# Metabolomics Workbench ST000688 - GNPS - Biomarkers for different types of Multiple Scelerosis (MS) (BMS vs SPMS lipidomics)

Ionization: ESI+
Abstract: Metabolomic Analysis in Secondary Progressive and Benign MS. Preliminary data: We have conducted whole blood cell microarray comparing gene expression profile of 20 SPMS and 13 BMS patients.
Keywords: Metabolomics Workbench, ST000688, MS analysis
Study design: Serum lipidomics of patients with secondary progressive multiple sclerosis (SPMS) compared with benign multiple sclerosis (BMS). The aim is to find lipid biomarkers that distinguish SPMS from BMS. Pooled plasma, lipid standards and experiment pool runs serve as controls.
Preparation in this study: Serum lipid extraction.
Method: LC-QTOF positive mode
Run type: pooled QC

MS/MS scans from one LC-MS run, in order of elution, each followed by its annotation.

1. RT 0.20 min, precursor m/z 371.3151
57.0737 103
59.0618 265
71.0872 114
100.1148 33
101.0605 206 C5H9O2+
107.0849 37
111.0433 196 C6H7O2+
121.0279 66
128.9516 125
129.0545 999 C6H9O3+
133.1000 31
147.0653 214 C6H11O4+
149.0217 97
166.9532 34
185.1343 48
228.1271 27
241.1803 106 C14H25O3+ (loss of C8H18O)
259.1898 249 C14H27O4+ (loss of C8H16)
259.2032 36
268.2672 87
268.9828 43
289.1610 45
326.0025 52
326.2989 80
326.9366 112
330.2483 48
336.1852 65
353.2089 50
353.2690 95
353.3269 83
354.2127 42
355.0693 83
355.1112 133
355.2276 50
356.2271 33
371.3165 626 C22H43O4+ precursor
What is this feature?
Composition C22H43O4+; not identified further.

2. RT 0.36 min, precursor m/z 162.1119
57.0352 37
58.0670 49
59.0745 24
60.0829 151
80.9486 5
85.0292 121 C4H5O2+ (loss of C3H11NO)
102.0914 110 C5H12NO+ (loss of C2H4O2)
103.0394 210 C4H7O3+ (loss of C3H9N)
162.1120 999 C7H16NO3+ precursor
Annotation?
Composition C7H16NO3+; not identified further. Likely class: Organonitrogen compounds.

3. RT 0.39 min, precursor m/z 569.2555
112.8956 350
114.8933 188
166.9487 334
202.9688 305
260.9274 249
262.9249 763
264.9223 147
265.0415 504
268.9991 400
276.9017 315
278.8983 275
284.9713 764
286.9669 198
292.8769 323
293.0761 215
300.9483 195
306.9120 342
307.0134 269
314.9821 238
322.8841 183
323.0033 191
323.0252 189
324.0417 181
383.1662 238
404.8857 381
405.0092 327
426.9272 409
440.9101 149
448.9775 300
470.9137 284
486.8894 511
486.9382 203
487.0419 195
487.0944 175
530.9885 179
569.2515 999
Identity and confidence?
No annotation.

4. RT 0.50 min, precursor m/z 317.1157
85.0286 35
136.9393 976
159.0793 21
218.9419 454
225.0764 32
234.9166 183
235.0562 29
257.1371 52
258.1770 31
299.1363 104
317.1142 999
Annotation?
No confident match or formula.

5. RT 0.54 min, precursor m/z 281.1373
57.0364 32
61.0307 30
69.0353 154
83.0506 41
85.0291 65 C4H5O2+ (loss of C11H16O3)
91.0554 76
105.0703 41 C8H9+ (loss of C7H12O5)
107.0864 289 C8H11+ (loss of C7H10O5)
111.0452 39
119.0857 61 C9H11+ (loss of C6H10O5)
129.0548 86 C6H9O3+ (loss of C9H12O2)
135.0803 999 C9H11O+ (loss of C6H10O4)
147.0664 138
149.0242 54 C8H5O3+ (loss of C7H16O2)
150.0254 55
151.0274 65
263.1676 26
281.1380 465 C15H21O5+ precursor
Best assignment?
Composition C15H21O5+; not identified further.
Possible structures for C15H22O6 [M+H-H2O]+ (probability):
- Cc1ccc(C2OC(CO)C(O)C(C(O)CO)O2)cc1C (0.27)
- Cc1ccc(C2OCC(O)C(C(O)C(O)CO)O2)cc1C (0.09)
- Cc1ccc(C2OCC(O)C(C(O)C(O)CO)O2)c(C)c1 (0.07)
- something else (0.57)
